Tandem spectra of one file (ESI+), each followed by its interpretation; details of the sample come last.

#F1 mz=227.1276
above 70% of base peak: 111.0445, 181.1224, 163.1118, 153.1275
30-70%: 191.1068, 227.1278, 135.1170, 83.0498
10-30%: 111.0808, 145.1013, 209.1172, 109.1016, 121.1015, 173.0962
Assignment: Ion C12H19O4+, likely [M+H]+ of C12H18O4; structure open. (p = 0.85). Retention 239 s.
Peak assignments: 227.1278 C12H19O4+ precursor; 209.1172 C12H17O3+ (loss of H2O); 191.1068 C12H15O2+ (loss of 2 H2O); 181.1224 C11H17O2+ (loss of CH2O2); 173.0962 C12H13O+ (loss of 3 H2O); 163.1118 C11H15O+ (loss of CH2O2 + H2O); 153.1275 C10H17O+ (loss of C2H2O3); 145.1013 C11H13+ (loss of CH6O4); 135.1170 C10H15+ (loss of C2H4O4); 111.0808 C7H11O+ (loss of C5H8O3); 111.0445 C6H7O2+ (loss of C6H12O2); 109.1016 C8H13+ (loss of C4H6O4); 83.0498 C5H7O+ (loss of C7H12O3)

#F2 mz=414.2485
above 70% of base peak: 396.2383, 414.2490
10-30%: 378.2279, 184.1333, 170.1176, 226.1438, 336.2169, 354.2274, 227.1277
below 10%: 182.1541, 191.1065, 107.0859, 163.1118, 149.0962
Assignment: Level 4: C21H35NO7 | [M+H]+. Retention 272 s.
Peak assignments: 414.2490 C21H36NO7+ precursor; 396.2383 C21H34NO6+ (loss of H2O); 378.2279 C21H32NO5+ (loss of 2 H2O); 354.2274 C19H32NO5+ (loss of C2H4O2); 336.2169 C19H30NO4+ (loss of C2H6O3); 227.1277 C12H19O4+ (loss of C9H17NO3); 226.1438 C12H20NO3+ (loss of C9H16O4); 191.1065 C12H15O2+; 184.1333 C10H18NO2+; 182.1541 C11H20NO+; 170.1176 C9H16NO2+; 163.1118 C11H15O+; 149.0962 C10H13O+; 107.0859 C8H11+

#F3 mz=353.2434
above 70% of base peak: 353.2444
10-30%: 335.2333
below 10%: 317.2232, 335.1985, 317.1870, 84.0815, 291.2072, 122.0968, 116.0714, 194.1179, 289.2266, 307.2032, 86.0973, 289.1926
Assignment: The ion is C19H33N2O4+. (p = 0.97). Retention 26 s.
Peak assignments: 353.2444 C19H33N2O4+ precursor; 335.2333 C19H31N2O3+ (loss of H2O); 317.2232 C19H29N2O2+ (loss of 2 H2O); 307.2032 C17H27N2O3+ (loss of C2H6O); 291.2072 C17H27N2O2+ (loss of C2H6O2); 194.1179 C11H16NO2+ (loss of C8H17NO2); 122.0968 C8H12N+; 116.0714 C5H10NO2+; 86.0973 C5H12N+; 84.0815 C5H10N+

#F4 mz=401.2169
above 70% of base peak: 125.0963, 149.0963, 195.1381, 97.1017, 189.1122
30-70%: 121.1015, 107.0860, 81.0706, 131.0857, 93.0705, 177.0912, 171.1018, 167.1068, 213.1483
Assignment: Ion C20H33O8+, likely [M+H]+ of C20H32O8; structure open. (p = 0.90). Retention 277 s.
Peak assignments: 213.1483 C12H21O3+ (loss of C8H12O5); 195.1381 C12H19O2+; 189.1122 C9H17O4+; 177.0912 C11H13O2+; 171.1018 C9H15O3+; 167.1068 C10H15O2+; 149.0963 C10H13O+; 131.0857 C10H11+; 125.0963 C8H13O+; 107.0860 C8H11+; 97.1017 C7H13+; 93.0705 C7H9+; 81.0706 C6H9+

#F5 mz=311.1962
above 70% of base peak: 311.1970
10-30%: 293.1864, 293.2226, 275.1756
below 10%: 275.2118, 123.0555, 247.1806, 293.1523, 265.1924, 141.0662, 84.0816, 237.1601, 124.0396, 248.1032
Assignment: The ion is C16H27N2O4+. (p = 0.90). Retention 25 s.
Peak assignments: 311.1970 C16H27N2O4+ precursor; 293.1864 C16H25N2O3+ (loss of H2O); 275.1756 C16H23N2O2+ (loss of 2 H2O); 265.1924 C15H25N2O2+ (loss of CH2O2); 247.1806 C15H23N2O+ (loss of CH2O2 + H2O); 237.1601 C13H21N2O2+ (loss of C3H6O2); 141.0662 C6H9N2O2+ (loss of C10H18O2); 124.0396 C6H6NO2+ (loss of C10H21NO2); 123.0555 C6H7N2O+ (loss of C10H20O3); 84.0816 C5H10N+

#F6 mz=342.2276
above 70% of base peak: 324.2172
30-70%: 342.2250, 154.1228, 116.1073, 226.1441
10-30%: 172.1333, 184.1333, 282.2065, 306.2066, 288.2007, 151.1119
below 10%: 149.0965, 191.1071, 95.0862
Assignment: No confident match or formula. Retention 265 s.

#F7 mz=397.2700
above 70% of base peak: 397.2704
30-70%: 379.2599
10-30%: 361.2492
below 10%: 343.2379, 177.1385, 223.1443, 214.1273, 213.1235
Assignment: The ion is C21H37N2O5+. (p = 0.93). Retention 225 s.
Peak assignments: 397.2704 C21H37N2O5+ precursor; 379.2599 C21H35N2O4+ (loss of H2O); 361.2492 C21H33N2O3+ (loss of 2 H2O); 343.2379 C21H31N2O2+ (loss of 3 H2O); 223.1443 C12H19N2O2+ (loss of C9H18O3); 177.1385 C11H17N2+

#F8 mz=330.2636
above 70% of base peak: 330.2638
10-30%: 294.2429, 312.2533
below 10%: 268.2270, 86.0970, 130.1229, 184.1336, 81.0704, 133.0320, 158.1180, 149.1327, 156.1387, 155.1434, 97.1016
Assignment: Ion C18H36NO4+, likely [M+H]+ of C18H35NO4; structure open. (p = 0.83). Retention 26 s.
Peak assignments: 330.2638 C18H36NO4+ precursor; 312.2533 C18H34NO3+ (loss of H2O); 294.2429 C18H32NO2+ (loss of 2 H2O); 268.2270 C16H30NO2+ (loss of C2H6O2); 184.1336 C10H18NO2+ (loss of C8H18O2); 158.1180 C8H16NO2+ (loss of C10H20O2); 156.1387 C9H18NO+ (loss of C9H18O3); 155.1434 C10H19O+ (loss of C8H17NO3); 149.1327 C11H17+ (loss of C7H19NO4); 130.1229 C7H16NO+; 97.1016 C7H13+; 86.0970 C5H12N+; 81.0704 C6H9+

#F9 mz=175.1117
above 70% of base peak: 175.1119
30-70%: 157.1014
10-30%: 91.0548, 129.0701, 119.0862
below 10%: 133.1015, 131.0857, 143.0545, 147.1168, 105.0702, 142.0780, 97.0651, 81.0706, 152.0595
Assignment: The ion is C12H15O+. Possibly formed in the source. (p = 1.00). Retention 225 s.
Peak assignments: 175.1119 C12H15O+ precursor; 157.1014 C12H13+ (loss of H2O); 147.1168 C11H15+ (loss of CO); 131.0857 C10H11+ (loss of C2H4O); 129.0701 C10H9+ (loss of C2H6O); 119.0862 C9H11+ (loss of C3H4O); 105.0702 C8H9+ (loss of C4H6O); 97.0651 C6H9O+ (loss of C6H6); 91.0548 C7H7+ (loss of C5H8O); 81.0706 C6H9+ (loss of C6H6O)

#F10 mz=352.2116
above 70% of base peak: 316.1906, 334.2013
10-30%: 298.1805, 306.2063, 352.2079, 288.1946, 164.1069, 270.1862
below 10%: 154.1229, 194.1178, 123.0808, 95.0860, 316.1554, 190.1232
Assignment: The ion is C19H30NO5+. (p = 0.99). Retention 245 s.
Peak assignments: 334.2013 C19H28NO4+ (loss of H2O); 316.1906 C19H26NO3+ (loss of 2 H2O); 306.2063 C18H28NO3+ (loss of CH2O2); 298.1805 C19H24NO2+ (loss of 3 H2O); 270.1862 C18H24NO+ (loss of CH6O4); 194.1178 C11H16NO2+ (loss of C8H14O3); 190.1232 C12H16NO+ (loss of C7H14O4); 164.1069 C10H14NO+ (loss of C9H16O4); 154.1229 C9H16NO+ (loss of C10H14O4); 123.0808 C8H11O+; 95.0860 C7H11+

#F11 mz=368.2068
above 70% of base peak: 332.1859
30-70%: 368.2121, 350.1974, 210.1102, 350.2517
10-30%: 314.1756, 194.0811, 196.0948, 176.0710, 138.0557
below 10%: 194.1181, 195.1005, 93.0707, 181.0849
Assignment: Ion C19H30NO6+, likely [M+H]+ of C19H29NO6; structure open. (p = 0.92). Retention 242 s.
Peak assignments: 368.2121 C19H30NO6+ precursor; 350.1974 C19H28NO5+ (loss of H2O); 332.1859 C19H26NO4+ (loss of 2 H2O); 314.1756 C19H24NO3+ (loss of 3 H2O); 194.1181 C11H16NO2+ (loss of C8H14O4); 194.0811 C10H12NO3+ (loss of C9H18O3); 176.0710 C10H10NO2+ (loss of C9H20O4); 138.0557 C7H8NO2+; 93.0707 C7H9+

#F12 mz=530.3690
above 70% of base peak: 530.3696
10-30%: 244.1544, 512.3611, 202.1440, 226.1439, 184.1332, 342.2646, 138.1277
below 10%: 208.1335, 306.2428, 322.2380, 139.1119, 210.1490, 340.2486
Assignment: Best ion formula, uncertain: C28H52NO8+. (p = 0.69). Retention 268 s.
Peak assignments: 530.3696 C28H52NO8+ precursor; 512.3611 C28H50NO7+ (loss of H2O); 342.2646 C19H36NO4+ (loss of C9H16O4); 340.2486 C19H34NO4+ (loss of C9H18O4); 322.2380 C19H32NO3+; 306.2428 C19H32NO2+; 244.1544 C12H22NO4+; 226.1439 C12H20NO3+; 210.1490 C12H20NO2+; 208.1335 C12H18NO2+; 202.1440 C10H20NO3+; 184.1332 C10H18NO2+; 139.1119 C9H15O+; 138.1277 C9H16N+

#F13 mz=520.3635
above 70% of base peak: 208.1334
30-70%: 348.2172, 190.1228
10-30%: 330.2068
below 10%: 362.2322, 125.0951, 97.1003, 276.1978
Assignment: No annotation. Retention 268 s.

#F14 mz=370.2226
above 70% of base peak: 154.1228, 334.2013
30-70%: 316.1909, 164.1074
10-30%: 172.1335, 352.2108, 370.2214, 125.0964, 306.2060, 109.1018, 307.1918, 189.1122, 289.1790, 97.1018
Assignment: The ion is C19H32NO6+. (p = 0.97). Retention 247 s.
Peak assignments: 370.2214 C19H32NO6+ precursor; 334.2013 C19H28NO4+ (loss of 2 H2O); 316.1909 C19H26NO3+ (loss of 3 H2O); 307.1918 C18H27O4+ (loss of CH5NO2); 189.1122 C9H17O4+ (loss of C10H15NO2); 172.1335 C9H18NO2+ (loss of C10H14O4); 164.1074 C10H14NO+; 154.1228 C9H16NO+; 125.0964 C8H13O+; 109.1018 C8H13+; 97.1018 C7H13+

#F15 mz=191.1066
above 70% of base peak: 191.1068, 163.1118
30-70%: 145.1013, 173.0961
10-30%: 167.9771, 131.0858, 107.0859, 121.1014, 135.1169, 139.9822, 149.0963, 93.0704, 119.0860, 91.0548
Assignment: The ion is C12H15O2+. (p = 1.00). Retention 237 s.
Peak assignments: 191.1068 C12H15O2+ precursor; 173.0961 C12H13O+ (loss of H2O); 163.1118 C11H15O+ (loss of CO); 149.0963 C10H13O+ (loss of C2H2O); 145.1013 C11H13+ (loss of CH2O2); 135.1169 C10H15+ (loss of C2O2); 131.0858 C10H11+ (loss of C2H4O2); 119.0860 C9H11+ (loss of C3H4O2); 107.0859 C8H11+ (loss of C4H4O2); 93.0704 C7H9+ (loss of C5H6O2); 91.0548 C7H7+ (loss of C5H8O2)

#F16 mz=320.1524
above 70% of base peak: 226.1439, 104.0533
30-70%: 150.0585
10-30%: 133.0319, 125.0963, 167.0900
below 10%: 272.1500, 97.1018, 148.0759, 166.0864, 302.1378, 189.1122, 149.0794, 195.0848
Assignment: Ion C14H26NO5S+, likely [M+H]+ of C14H25NO5S; structure open. Class: Carboxylic acids and derivatives. (p = 1.00). Retention 243 s.
Peak assignments: 272.1500 C13H22NO5+ (loss of CH4S); 226.1439 C12H20NO3+ (loss of C2H6O2S); 195.0848 C11H15OS+ (loss of C3H11NO4); 189.1122 C9H17O4+ (loss of C5H9NOS); 167.0900 C10H15S+ (loss of C4H11NO5); 166.0864 C9H12NO2+ (loss of C5H14O3S); 150.0585 C5H12NO2S+ (loss of C9H14O3); 148.0759 C9H10NO+ (loss of C5H16O4S); 133.0319 C5H9O2S+ (loss of C9H17NO3); 125.0963 C8H13O+ (loss of C6H13NO4S); 104.0533 C4H10NS+; 97.1018 C7H13+
Candidates for C14H25NO5S [M+H]+, with the chance of each: 0.22 CSCCC(NC(=O)CCCCCCCC(=O)O)C(=O)O (in silico); 0.78 not listed

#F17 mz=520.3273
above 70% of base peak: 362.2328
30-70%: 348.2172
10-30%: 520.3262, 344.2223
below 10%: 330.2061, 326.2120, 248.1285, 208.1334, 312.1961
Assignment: Level 4: C29H45NO7 | [M+H]+. Retention 263 s.
Peak assignments: 520.3262 C29H46NO7+ precursor; 362.2328 C21H32NO4+ (loss of C8H14O3); 348.2172 C20H30NO4+ (loss of C9H16O3); 344.2223 C21H30NO3+ (loss of C8H16O4); 326.2120 C21H28NO2+ (loss of C8H18O5); 248.1285 C14H18NO3+

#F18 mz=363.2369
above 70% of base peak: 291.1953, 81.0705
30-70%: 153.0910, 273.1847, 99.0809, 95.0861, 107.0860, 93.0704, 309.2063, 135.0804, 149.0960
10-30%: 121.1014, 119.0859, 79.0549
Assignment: Ion C18H35O7+, likely [M+H]+ of C18H34O7; structure open. (p = 0.97). Retention 231 s.
Peak assignments: 309.2063 C18H29O4+ (loss of 3 H2O); 291.1953 C18H27O3+ (loss of H8O4); 273.1847 C18H25O2+ (loss of H10O5); 153.0910 C9H13O2+; 149.0960 C10H13O+; 135.0804 C9H11O+; 119.0859 C9H11+; 107.0860 C8H11+; 99.0809 C6H11O+; 95.0861 C7H11+; 93.0704 C7H9+; 81.0705 C6H9+; 79.0549 C6H7+

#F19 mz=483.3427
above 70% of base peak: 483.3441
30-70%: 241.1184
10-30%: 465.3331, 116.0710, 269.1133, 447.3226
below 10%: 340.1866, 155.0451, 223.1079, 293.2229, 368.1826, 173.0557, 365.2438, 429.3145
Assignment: The ion is C26H47N2O6+. (p = 0.94). Retention 255 s.
Peak assignments: 483.3441 C26H47N2O6+ precursor; 465.3331 C26H45N2O5+ (loss of H2O); 447.3226 C26H43N2O4+ (loss of 2 H2O); 365.2438 C20H33N2O4+ (loss of C6H14O2); 293.2229 C17H29N2O2+ (loss of C9H18O4); 269.1133 C12H17N2O5+; 241.1184 C11H17N2O4+; 223.1079 C11H15N2O3+; 173.0557 C6H9N2O4+; 155.0451 C6H7N2O3+; 116.0710 C5H10NO2+
Candidates for C26H46N2O6 [M+H]+, with the chance of each: 0.11 COC(C(=O)NC1CCCCN(CCC2CCCCC2)C1=O)C(O)C(O)C(O)C=CC(C)(C)C (in silico); 0.89 not listed

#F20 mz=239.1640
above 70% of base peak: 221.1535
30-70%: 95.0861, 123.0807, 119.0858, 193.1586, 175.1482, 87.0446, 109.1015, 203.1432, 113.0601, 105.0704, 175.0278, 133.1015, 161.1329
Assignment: The ion is C14H23O3+. (p = 1.00). Retention 222 s.
Peak assignments: 221.1535 C14H21O2+ (loss of H2O); 203.1432 C14H19O+ (loss of 2 H2O); 193.1586 C13H21O+ (loss of CH2O2); 175.1482 C13H19+ (loss of CH2O2 + H2O); 161.1329 C12H17+ (loss of C2H6O3); 123.0807 C8H11O+ (loss of C6H12O2); 119.0858 C9H11+ (loss of C5H12O3); 113.0601 C6H9O2+ (loss of C8H14O); 109.1015 C8H13+ (loss of C6H10O3); 105.0704 C8H9+ (loss of C6H14O3); 95.0861 C7H11+ (loss of C7H12O3); 87.0446 C4H7O2+ (loss of C10H16O)

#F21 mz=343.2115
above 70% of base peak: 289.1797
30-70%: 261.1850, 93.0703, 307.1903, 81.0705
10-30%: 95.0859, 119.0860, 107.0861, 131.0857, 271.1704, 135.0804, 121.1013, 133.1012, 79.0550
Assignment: Ion C18H31O6+, likely [M+H]+ of C18H30O6; structure open. (p = 0.95). Retention 243 s.
Peak assignments: 307.1903 C18H27O4+ (loss of 2 H2O); 289.1797 C18H25O3+ (loss of 3 H2O); 271.1704 C18H23O2+ (loss of H8O4); 261.1850 C17H25O2+ (loss of CH6O4); 135.0804 C9H11O+; 131.0857 C10H11+; 119.0860 C9H11+; 107.0861 C8H11+; 95.0859 C7H11+; 93.0703 C7H9+; 81.0705 C6H9+; 79.0550 C6H7+

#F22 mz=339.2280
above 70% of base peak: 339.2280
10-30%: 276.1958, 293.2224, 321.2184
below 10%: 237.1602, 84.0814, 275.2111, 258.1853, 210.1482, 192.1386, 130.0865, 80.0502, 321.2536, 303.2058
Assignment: The ion is C18H31N2O4+. (p = 0.97). Retention 231 s.
Peak assignments: 339.2280 C18H31N2O4+ precursor; 321.2184 C18H29N2O3+ (loss of H2O); 293.2224 C17H29N2O2+ (loss of CH2O2); 276.1958 C17H26NO2+ (loss of CH5NO2); 258.1853 C17H24NO+ (loss of CH7NO3); 237.1602 C13H21N2O2+ (loss of C5H10O2); 192.1386 C12H18NO+ (loss of C6H13NO3); 130.0865 C6H12NO2+; 84.0814 C5H10N+; 80.0502 C5H6N+

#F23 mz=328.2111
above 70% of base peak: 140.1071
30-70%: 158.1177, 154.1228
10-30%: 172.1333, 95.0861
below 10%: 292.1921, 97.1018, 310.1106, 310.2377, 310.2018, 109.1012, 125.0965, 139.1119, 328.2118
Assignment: The ion is C17H30NO5+. (p = 0.99). Retention 241 s.
Peak assignments: 328.2118 C17H30NO5+ precursor; 310.2018 C17H28NO4+ (loss of H2O); 292.1921 C17H26NO3+ (loss of 2 H2O); 172.1333 C9H18NO2+ (loss of C8H12O3); 158.1177 C8H16NO2+ (loss of C9H14O3); 154.1228 C9H16NO+ (loss of C8H14O4); 140.1071 C8H14NO+ (loss of C9H16O4); 97.1018 C7H13+; 95.0861 C7H11+

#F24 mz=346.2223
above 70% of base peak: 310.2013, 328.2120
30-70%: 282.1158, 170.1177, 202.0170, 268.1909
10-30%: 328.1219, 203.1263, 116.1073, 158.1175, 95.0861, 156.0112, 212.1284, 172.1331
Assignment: The ion is C17H32NO6+. (p = 0.96). Retention 250 s.
Peak assignments: 328.2120 C17H30NO5+ (loss of H2O); 310.2013 C17H28NO4+ (loss of 2 H2O); 268.1909 C15H26NO3+ (loss of C2H6O3); 212.1284 C11H18NO3+ (loss of C6H14O3); 172.1331 C9H18NO2+ (loss of C8H14O4); 170.1177 C9H16NO2+ (loss of C8H16O4); 158.1175 C8H16NO2+ (loss of C9H16O4); 116.1073 C6H14NO+; 95.0861 C7H11+

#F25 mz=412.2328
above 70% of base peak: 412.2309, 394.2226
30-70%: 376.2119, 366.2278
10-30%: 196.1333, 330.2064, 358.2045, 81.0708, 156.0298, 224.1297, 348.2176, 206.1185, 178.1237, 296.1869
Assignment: No confident match or formula. Retention 266 s.

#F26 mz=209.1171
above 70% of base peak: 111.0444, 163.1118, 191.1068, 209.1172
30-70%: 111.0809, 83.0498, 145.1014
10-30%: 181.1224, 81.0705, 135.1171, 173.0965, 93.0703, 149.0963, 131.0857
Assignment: The ion is C12H17O3+. (p = 1.00). Retention 237 s.
Peak assignments: 209.1172 C12H17O3+ precursor; 191.1068 C12H15O2+ (loss of H2O); 181.1224 C11H17O2+ (loss of CO); 173.0965 C12H13O+ (loss of 2 H2O); 163.1118 C11H15O+ (loss of CH2O2); 149.0963 C10H13O+ (loss of C2H4O2); 145.1014 C11H13+ (loss of CH2O2 + H2O); 135.1171 C10H15+ (loss of C2H2O3); 131.0857 C10H11+ (loss of C2H6O3); 111.0809 C7H11O+ (loss of C5H6O2); 111.0444 C6H7O2+ (loss of C6H10O); 93.0703 C7H9+ (loss of C5H8O3); 83.0498 C5H7O+ (loss of C7H10O2); 81.0705 C6H9+ (loss of C6H8O3)

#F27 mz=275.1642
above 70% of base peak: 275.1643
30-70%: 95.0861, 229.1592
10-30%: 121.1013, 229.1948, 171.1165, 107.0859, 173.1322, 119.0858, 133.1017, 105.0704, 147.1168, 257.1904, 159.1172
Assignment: The ion is C17H23O3+. (p = 1.00). Retention 274 s.
Peak assignments: 275.1643 C17H23O3+ precursor; 229.1592 C16H21O+ (loss of CH2O2); 173.1322 C13H17+ (loss of C4H6O3); 171.1165 C13H15+ (loss of C4H8O3); 159.1172 C12H15+ (loss of C5H8O3); 147.1168 C11H15+ (loss of C6H8O3); 119.0858 C9H11+ (loss of C8H12O3); 107.0859 C8H11+ (loss of C9H12O3); 105.0704 C8H9+ (loss of C9H14O3); 95.0861 C7H11+ (loss of C10H12O3)

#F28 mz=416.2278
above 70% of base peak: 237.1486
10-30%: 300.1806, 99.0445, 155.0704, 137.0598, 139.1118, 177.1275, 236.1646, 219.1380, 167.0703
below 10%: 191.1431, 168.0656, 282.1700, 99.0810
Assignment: Best ion formula, uncertain: C20H34NO8+. (p = 0.69). Retention 261 s.
Peak assignments: 300.1806 C15H26NO5+ (loss of C5H8O3); 282.1700 C15H24NO4+ (loss of C5H10O4); 237.1486 C14H21O3+ (loss of C6H13NO5); 236.1646 C14H22NO2+ (loss of C6H12O6); 219.1380 C14H19O2+ (loss of C6H15NO6); 191.1431 C13H19O+; 177.1275 C12H17O+; 168.0656 C8H10NO3+; 167.0703 C9H11O3+; 155.0704 C8H11O3+; 139.1118 C9H15O+; 137.0598 C8H9O2+; 99.0810 C6H11O+; 99.0445 C5H7O2+

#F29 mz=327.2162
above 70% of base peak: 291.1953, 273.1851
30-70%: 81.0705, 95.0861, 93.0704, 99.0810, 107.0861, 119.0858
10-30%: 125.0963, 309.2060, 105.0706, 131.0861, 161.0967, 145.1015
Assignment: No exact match. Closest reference: FA 18:2;O3 ([M+H-H2O]+ 311.2217), shifted by +15.9949 (+O). Ion formula C18H31O5+. Likely change: an extra oxygen (hydroxylated or oxidized form). The link is tentative. Retention 234 s.
Peak assignments: 309.2060 C18H29O4+ (loss of H2O); 291.1953 C18H27O3+ (loss of 2 H2O); 273.1851 C18H25O2+ (loss of 3 H2O); 161.0967 C11H13O+ (loss of C7H18O4); 145.1015 C11H13+ (loss of C7H18O5); 131.0861 C10H11+ (loss of C8H20O5); 125.0963 C8H13O+; 119.0858 C9H11+; 107.0861 C8H11+; 105.0706 C8H9+; 99.0810 C6H11O+; 95.0861 C7H11+; 93.0704 C7H9+; 81.0705 C6H9+

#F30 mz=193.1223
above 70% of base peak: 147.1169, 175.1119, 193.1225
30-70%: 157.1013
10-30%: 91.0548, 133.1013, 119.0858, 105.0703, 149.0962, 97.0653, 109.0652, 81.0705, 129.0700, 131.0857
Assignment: The ion is C12H17O2+. (p = 1.00). Retention 230 s.
Peak assignments: 193.1225 C12H17O2+ precursor; 175.1119 C12H15O+ (loss of H2O); 157.1013 C12H13+ (loss of 2 H2O); 149.0962 C10H13O+ (loss of C2H4O); 147.1169 C11H15+ (loss of CH2O2); 131.0857 C10H11+ (loss of C2H6O2); 129.0700 C10H9+ (loss of C2H8O2); 119.0858 C9H11+ (loss of C3H6O2); 109.0652 C7H9O+ (loss of C5H8O); 105.0703 C8H9+ (loss of C4H8O2); 97.0653 C6H9O+ (loss of C6H8O); 91.0548 C7H7+ (loss of C5H10O2); 81.0705 C6H9+ (loss of C6H8O2)

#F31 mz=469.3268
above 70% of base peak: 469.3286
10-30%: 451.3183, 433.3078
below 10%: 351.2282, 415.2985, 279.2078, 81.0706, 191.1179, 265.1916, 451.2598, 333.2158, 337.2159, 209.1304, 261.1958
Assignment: Best ion formula, uncertain: C25H45N2O6+. (p = 0.73). Retention 252 s.
Peak assignments: 469.3286 C25H45N2O6+ precursor; 451.3183 C25H43N2O5+ (loss of H2O); 433.3078 C25H41N2O4+ (loss of 2 H2O); 351.2282 C19H31N2O4+ (loss of C6H14O2); 279.2078 C16H27N2O2+ (loss of C9H18O4); 265.1916 C15H25N2O2+; 261.1958 C16H25N2O+; 191.1179 C11H15N2O+; 81.0706 C6H9+

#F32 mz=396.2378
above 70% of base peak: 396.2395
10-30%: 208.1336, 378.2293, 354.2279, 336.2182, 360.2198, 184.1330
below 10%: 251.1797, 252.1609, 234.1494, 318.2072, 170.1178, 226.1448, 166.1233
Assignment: Precursor ion composition C21H34NO6+; no structure assigned. Retention 272 s.
Peak assignments: 396.2395 C21H34NO6+ precursor; 378.2293 C21H32NO5+ (loss of H2O); 354.2279 C19H32NO5+ (loss of C2H2O); 336.2182 C19H30NO4+ (loss of C2H4O2); 318.2072 C19H28NO3+ (loss of C2H6O3); 252.1609 C14H22NO3+ (loss of C7H12O3); 251.1797 C19H23+ (loss of C2H11NO6); 234.1494 C14H20NO2+ (loss of C7H14O4); 226.1448 C12H20NO3+ (loss of C9H14O3); 208.1336 C12H18NO2+ (loss of C9H16O4); 184.1330 C10H18NO2+; 170.1178 C9H16NO2+; 166.1233 C10H16NO+

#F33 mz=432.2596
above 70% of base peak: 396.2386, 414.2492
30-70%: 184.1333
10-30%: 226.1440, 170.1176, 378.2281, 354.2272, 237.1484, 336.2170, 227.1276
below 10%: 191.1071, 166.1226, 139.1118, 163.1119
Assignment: Formula only (level 4): C21H37NO8, [M+H]+. Retention 249 s.
Peak assignments: 414.2492 C21H36NO7+ (loss of H2O); 396.2386 C21H34NO6+ (loss of 2 H2O); 378.2281 C21H32NO5+ (loss of 3 H2O); 336.2170 C19H30NO4+ (loss of C2H8O4); 237.1484 C14H21O3+ (loss of C7H17NO5); 227.1276 C12H19O4+; 226.1440 C12H20NO3+; 191.1071 C12H15O2+; 184.1333 C10H18NO2+; 170.1176 C9H16NO2+; 166.1226 C10H16NO+; 163.1119 C11H15O+; 139.1118 C9H15O+

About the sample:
Organism: Mus musculus
Acquired on: Q Exactive
Preparation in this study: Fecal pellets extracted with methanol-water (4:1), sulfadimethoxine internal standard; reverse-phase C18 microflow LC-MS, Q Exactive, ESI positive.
Time: day 61
Treatment: iron-supplemented diet (0.6% Fe)
Extract: methanol-water (4:1)
Health: healthy
Method: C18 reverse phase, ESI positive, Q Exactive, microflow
Material: feces
Title: 09182020 Mouse diet study microflow
MassIVE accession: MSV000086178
